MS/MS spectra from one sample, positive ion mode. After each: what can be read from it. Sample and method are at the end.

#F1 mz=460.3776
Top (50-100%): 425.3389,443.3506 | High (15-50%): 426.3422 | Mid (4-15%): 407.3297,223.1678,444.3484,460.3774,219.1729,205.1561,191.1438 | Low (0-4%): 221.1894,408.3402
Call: Ion C29H50NO3+, likely [M+NH4]+ of C29H46O3; structure open. Estimated probability 0.92. RT = 435 s.
Annotated peaks: 460.3774 precursor | 443.3506 C29H47O3+ | 425.3389 C29H45O2+ | 407.3297 C29H43O+ | 223.1678 C14H23O2+ | 219.1729 C15H23O+

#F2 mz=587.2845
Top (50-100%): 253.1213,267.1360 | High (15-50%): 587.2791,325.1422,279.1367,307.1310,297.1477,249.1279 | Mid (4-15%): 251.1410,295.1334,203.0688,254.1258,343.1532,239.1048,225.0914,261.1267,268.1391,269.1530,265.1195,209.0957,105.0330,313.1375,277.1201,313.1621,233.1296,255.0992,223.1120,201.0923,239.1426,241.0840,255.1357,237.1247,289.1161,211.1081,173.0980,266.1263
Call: Ion formula C32H43O10+; adduct and structure open. Estimated probability 0.97. RT = 443 s.
Annotated peaks: 587.2791 precursor | 343.1532 C20H23O5+ | 325.1422 C20H21O4+ | 313.1621 C16H25O6+ | 307.1310 C20H19O3+ | 297.1477 C19H21O3+ | 279.1367 C19H19O2+ | 277.1201 C19H17O2+ | 269.1530 C18H21O2+ | 267.1360 C18H19O2+ | 265.1195 C18H17O2+ | 261.1267 C19H17O+ | 255.1357 C17H19O2+ | 255.0992 C16H15O3+ | 253.1213 C17H17O2+ | 251.1410 C18H19O+ | 241.0840 C15H13O3+ | 239.1426 C17H19O+ | 239.1048 C16H15O2+ | 209.0957 C15H13O+ | 203.0688 C12H11O3+ | 105.0330 C7H5O+

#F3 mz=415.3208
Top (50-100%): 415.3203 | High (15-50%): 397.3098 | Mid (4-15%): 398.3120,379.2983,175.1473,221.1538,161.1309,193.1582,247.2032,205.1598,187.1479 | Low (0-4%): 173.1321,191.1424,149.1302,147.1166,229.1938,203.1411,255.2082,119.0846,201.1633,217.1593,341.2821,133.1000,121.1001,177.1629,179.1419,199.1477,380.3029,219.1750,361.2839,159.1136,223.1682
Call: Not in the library, but it fragments like 9-acetyl-17-hydroxy-10,14-dimethyl-20-oxahexacyclo[11.9.0.0<2,10>.0<4,9>.0<14, 19>.0<19,21>]docosane (CC(=O)C12CCCCC1CC1C3CC4OC45CC(O)CCC5(C)C3CCC12C) offset by +28.0313 = +C2H4. Ion C27H43O3+, neutral C27H42O3. Treat the relationship as a lead only. RT = 467 s.
Annotated peaks: 415.3203 precursor | 397.3098 C27H41O2+ | 379.2983 C27H39O+ | 341.2821 C24H37O+ | 255.2082 C19H27+ | 229.1938 C17H25+ | 203.1411 C14H19O+ | 201.1633 C15H21+ | 199.1477 C15H19+ | 193.1582 C13H21O+ | 191.1424 C13H19O+ | 187.1479 C14H19+ | 179.1419 C12H19O+ | 177.1629 C13H21+ | 175.1473 C13H19+ | 173.1321 C13H17+ | 147.1166 C11H15+ | 119.0846 C9H11+

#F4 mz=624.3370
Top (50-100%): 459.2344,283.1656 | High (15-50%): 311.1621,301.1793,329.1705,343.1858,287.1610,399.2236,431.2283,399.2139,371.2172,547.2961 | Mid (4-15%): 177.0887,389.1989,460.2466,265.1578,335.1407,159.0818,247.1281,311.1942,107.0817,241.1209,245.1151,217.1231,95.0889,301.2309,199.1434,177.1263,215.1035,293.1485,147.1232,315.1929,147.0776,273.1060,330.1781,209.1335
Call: No annotation. RT = 470 s

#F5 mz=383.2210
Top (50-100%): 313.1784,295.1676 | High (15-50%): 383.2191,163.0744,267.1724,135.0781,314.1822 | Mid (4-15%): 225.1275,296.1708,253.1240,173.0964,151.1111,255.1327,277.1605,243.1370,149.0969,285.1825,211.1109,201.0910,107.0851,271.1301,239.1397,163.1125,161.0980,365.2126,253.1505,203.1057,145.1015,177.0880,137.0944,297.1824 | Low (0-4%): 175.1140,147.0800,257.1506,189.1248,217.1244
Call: Ion formula C24H31O4+; adduct and structure open. Estimated probability 0.97. RT = 405 s.
Annotated peaks: 383.2191 precursor | 313.1784 C20H25O3+ | 297.1824 C20H25O2+ | 295.1676 C20H23O2+ | 285.1825 C19H25O2+ | 271.1301 C17H19O3+ | 267.1724 C19H23O+ | 243.1370 C16H19O2+ | 211.1109 C15H15O+ | 203.1057 C13H15O2+ | 163.0744 C10H11O2+ | 151.1111 C10H15O+ | 137.0944 C9H13O+ | 107.0851 C8H11+

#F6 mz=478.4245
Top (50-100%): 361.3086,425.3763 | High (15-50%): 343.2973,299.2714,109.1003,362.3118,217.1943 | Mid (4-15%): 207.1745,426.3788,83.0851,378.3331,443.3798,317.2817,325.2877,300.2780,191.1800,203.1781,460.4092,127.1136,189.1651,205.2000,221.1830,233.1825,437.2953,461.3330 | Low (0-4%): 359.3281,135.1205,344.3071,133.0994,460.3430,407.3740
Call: Ion C30H56NO3+, likely [M+NH4]+ of C30H52O3; structure open. Estimated probability 0.94. RT = 448 s.
Annotated peaks: 425.3763 C30H49O+ | 378.3331 C24H44NO2+ | 361.3086 C24H41O2+ | 317.2817 C22H37O+ | 217.1943 C16H25+ | 203.1781 C15H23+ | 109.1003 C8H13+ | 83.0851 C6H11+

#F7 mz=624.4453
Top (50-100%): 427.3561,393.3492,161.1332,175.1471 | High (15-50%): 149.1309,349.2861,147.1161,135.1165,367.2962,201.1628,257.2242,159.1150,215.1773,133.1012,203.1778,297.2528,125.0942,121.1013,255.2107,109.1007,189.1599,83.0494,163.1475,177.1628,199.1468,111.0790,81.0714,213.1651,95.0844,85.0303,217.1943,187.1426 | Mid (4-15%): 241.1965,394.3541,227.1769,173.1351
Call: Ion C35H62NO8+, likely [M+NH4]+ of C35H58O8; structure open. Estimated probability 0.97. RT = 443 s.
Annotated peaks: 427.3561 C29H47O2+ | 257.2242 C19H29+ | 217.1943 C16H25+ | 215.1773 C16H23+ | 203.1778 C15H23+ | 201.1628 C15H21+ | 199.1468 C15H19+ | 177.1628 C13H21+ | 175.1471 C13H19+ | 163.1475 C12H19+ | 159.1150 C12H15+ | 149.1309 C11H17+ | 147.1161 C11H15+ | 135.1165 C10H15+ | 111.0790 C7H11O+ | 109.1007 C8H13+ | 95.0844 C7H11+ | 83.0494 C5H7O+

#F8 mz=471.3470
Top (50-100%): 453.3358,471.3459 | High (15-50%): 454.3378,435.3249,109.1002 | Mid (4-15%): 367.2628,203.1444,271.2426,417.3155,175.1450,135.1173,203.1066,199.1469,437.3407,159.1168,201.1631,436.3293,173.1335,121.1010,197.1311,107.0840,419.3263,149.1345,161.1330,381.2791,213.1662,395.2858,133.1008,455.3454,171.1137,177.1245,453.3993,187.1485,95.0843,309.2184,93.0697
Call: Ion formula C30H47O4+; adduct and structure open. Estimated probability 1.00. RT = 429 s.
Annotated peaks: 471.3459 precursor | 453.3358 C30H45O3+ | 435.3249 C30H43O2+ | 367.2628 C25H35O2+ | 309.2184 C22H29O+ | 201.1631 C15H21+ | 199.1469 C15H19+ | 197.1311 C15H17+ | 159.1168 C12H15+ | 109.1002 C8H13+ | 107.0840 C8H11+ | 95.0843 C7H11+ | 93.0697 C7H9+

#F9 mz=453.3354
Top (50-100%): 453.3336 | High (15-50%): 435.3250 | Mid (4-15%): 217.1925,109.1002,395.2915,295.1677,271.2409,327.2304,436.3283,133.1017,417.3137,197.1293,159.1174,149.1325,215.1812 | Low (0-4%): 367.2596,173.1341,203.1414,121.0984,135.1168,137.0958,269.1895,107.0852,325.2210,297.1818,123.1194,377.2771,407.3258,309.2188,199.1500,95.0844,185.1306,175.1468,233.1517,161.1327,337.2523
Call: Ion formula C30H45O3+; adduct and structure open. Estimated probability 0.99. RT = 402 s.
Annotated peaks: 453.3336 precursor | 435.3250 C30H43O2+ | 417.3137 C30H41O+ | 395.2915 C27H39O2+ | 367.2596 C25H35O2+ | 337.2523 C24H33O+ | 327.2304 C22H31O2+ | 309.2188 C22H29O+ | 295.1677 C20H23O2+ | 271.2409 C20H31+ | 269.1895 C19H25O+ | 233.1517 C15H21O2+ | 203.1414 C14H19O+ | 185.1306 C14H17+ | 175.1468 C13H19+ | 149.1325 C11H17+ | 137.0958 C9H13O+ | 135.1168 C10H15+ | 109.1002 C8H13+ | 107.0852 C8H11+ | 95.0844 C7H11+

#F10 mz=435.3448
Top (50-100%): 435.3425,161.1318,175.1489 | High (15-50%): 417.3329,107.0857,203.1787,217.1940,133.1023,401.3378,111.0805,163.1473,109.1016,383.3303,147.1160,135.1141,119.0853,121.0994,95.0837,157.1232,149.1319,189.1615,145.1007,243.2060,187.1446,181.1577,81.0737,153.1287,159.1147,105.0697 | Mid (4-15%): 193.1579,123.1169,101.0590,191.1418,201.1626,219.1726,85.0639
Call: Ion formula C27H47O4+; adduct and structure open. Estimated probability 1.00. RT = 414 s.
Annotated peaks: 435.3425 precursor | 417.3329 C27H45O3+ | 219.1726 C15H23O+ | 217.1940 C16H25+ | 203.1787 C15H23+ | 201.1626 C15H21+ | 193.1579 C13H21O+ | 191.1418 C13H19O+ | 181.1577 C12H21O+ | 163.1473 C12H19+ | 149.1319 C11H17+ | 147.1160 C11H15+ | 145.1007 C11H13+ | 123.1169 C9H15+ | 119.0853 C9H11+ | 111.0805 C7H11O+ | 107.0857 C8H11+ | 105.0697 C8H9+ | 101.0590 C5H9O2+ | 85.0639 C5H9O+

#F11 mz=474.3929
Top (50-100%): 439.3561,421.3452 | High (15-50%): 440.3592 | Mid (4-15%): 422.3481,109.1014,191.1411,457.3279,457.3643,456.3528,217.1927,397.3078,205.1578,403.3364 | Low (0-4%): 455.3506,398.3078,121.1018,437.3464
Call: Ion C30H52NO3+, likely [M+NH4]+ of C30H48O3; structure open. Estimated probability 0.97. RT = 414 s.
Annotated peaks: 457.3643 C30H49O3+ | 439.3561 C30H47O2+ | 421.3452 C30H45O+ | 397.3078 C27H41O2+ | 205.1578 C14H21O+ | 191.1411 C13H19O+ | 109.1014 C8H13+

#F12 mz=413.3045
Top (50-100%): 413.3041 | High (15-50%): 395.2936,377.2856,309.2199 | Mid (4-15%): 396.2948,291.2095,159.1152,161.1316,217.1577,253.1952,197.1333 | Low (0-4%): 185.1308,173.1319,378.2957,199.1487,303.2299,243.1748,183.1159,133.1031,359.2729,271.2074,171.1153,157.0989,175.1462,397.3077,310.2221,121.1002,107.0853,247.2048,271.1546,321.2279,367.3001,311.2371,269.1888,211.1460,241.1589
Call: Ion formula C27H41O3+; adduct and structure open. Estimated probability 0.98. RT = 480 s.
Annotated peaks: 413.3041 precursor | 395.2936 C27H39O2+ | 359.2729 C27H35+ | 309.2199 C22H29O+ | 303.2299 C20H31O2+ | 247.2048 C17H27O+ | 217.1577 C15H21O+ | 185.1308 C14H17+ | 183.1159 C14H15+ | 175.1462 C13H19+ | 173.1319 C13H17+ | 171.1153 C13H15+ | 159.1152 C12H15+ | 107.0853 C8H11+

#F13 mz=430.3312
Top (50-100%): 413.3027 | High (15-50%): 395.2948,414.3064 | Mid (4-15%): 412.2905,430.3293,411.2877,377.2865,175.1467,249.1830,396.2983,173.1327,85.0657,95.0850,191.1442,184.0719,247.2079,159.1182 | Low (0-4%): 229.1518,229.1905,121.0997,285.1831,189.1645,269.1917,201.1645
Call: Ion C27H44NO3+, likely [M+NH4]+ of C27H40O3; structure open. Estimated probability 0.93. RT = 404 s.
Annotated peaks: 430.3293 precursor | 413.3027 C27H41O3+ | 249.1830 C16H25O2+ | 175.1467 C13H19+ | 95.0850 C7H11+

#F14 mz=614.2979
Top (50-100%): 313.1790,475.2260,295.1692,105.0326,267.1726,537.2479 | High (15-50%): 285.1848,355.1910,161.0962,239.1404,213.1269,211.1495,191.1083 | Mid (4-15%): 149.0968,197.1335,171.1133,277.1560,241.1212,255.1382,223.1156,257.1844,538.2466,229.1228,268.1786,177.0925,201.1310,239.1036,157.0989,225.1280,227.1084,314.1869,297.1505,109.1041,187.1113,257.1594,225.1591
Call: Ion formula C33H44NO10+; adduct and structure open. Estimated probability 0.92. RT = 484 s.
Annotated peaks: 537.2479 C31H37O8+ | 355.1910 C25H25NO+• | 313.1790 C20H25O3+ | 277.1560 C20H21O+ | 267.1726 C19H23O+ | 241.1212 C16H17O2+ | 223.1156 C9H19O6+ | 213.1269 C15H17O+ | 187.1113 C13H15O+ | 161.0962 C11H13O+ | 105.0326 C7H5O+

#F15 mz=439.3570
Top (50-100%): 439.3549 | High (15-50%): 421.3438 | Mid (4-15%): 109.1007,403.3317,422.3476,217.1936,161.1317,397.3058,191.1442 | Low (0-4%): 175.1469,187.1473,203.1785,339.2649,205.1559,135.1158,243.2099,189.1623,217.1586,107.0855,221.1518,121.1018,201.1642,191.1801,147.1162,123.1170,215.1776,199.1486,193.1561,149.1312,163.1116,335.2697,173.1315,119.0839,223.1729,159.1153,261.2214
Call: Ion formula C30H47O2+; adduct and structure open. Class: Prenol lipids. Estimated probability 1.00. RT = 446 s.
Annotated peaks: 439.3549 precursor | 421.3438 C30H45O+ | 339.2649 C24H35O+ | 243.2099 C18H27+ | 221.1518 C14H21O2+ | 217.1936 C16H25+ | 217.1586 C15H21O+ | 215.1776 C16H23+ | 203.1785 C15H23+ | 189.1623 C14H21+ | 187.1473 C14H19+ | 175.1469 C13H19+ | 173.1315 C13H17+ | 163.1116 C11H15O+ | 159.1153 C12H15+ | 149.1312 C11H17+ | 147.1162 C11H15+ | 135.1158 C10H15+ | 123.1170 C9H15+ | 119.0839 C9H11+ | 109.1007 C8H13+ | 107.0855 C8H11+

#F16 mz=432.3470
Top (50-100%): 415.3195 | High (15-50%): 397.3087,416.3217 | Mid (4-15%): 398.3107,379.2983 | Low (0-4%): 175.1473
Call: Ion formula C27H46NO3+; adduct and structure open. Estimated probability 1.00. RT = 433 s.
Annotated peaks: 415.3195 C27H43O3+ | 397.3087 C27H41O2+ | 379.2983 C27H39O+

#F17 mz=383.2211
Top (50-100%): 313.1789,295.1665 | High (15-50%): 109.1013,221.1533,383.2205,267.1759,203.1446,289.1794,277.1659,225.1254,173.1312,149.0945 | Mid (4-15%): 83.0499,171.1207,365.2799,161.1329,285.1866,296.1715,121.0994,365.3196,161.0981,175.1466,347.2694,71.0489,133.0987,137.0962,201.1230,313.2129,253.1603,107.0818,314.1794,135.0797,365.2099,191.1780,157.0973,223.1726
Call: Ion formula C24H31O4+; adduct and structure open. Estimated probability 0.94. RT = 469 s.
Annotated peaks: 383.2205 precursor | 365.2099 C24H29O3+ | 313.1789 C20H25O3+ | 295.1665 C20H23O2+ | 289.1794 C18H25O3+ | 225.1254 C16H17O+ | 221.1533 C14H21O2+ | 191.1780 C14H23+ | 175.1466 C13H19+ | 173.1312 C13H17+ | 149.0945 C10H13O+ | 137.0962 C9H13O+ | 135.0797 C9H11O+ | 109.1013 C8H13+ | 71.0489 C4H7O+

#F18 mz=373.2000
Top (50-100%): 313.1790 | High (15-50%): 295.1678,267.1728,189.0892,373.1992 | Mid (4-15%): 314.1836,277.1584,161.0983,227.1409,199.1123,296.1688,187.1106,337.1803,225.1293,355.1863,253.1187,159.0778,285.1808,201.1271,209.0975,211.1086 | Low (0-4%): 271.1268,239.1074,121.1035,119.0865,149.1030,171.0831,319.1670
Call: Ion formula C22H29O5+; adduct and structure open. Estimated probability 1.00. RT = 470 s.
Annotated peaks: 373.1992 precursor | 313.1790 C20H25O3+ | 295.1678 C20H23O2+ | 277.1584 C20H21O+ | 267.1728 C19H23O+ | 227.1409 C16H19O+ | 201.1271 C14H17O+ | 189.0892 C12H13O2+ | 187.1106 C13H15O+

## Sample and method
Sample origin: Euphorbia amygdaloides
Instrument: Maxis II q-TOF
Preparation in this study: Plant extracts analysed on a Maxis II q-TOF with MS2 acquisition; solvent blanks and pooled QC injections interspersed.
Title: Various plant parts
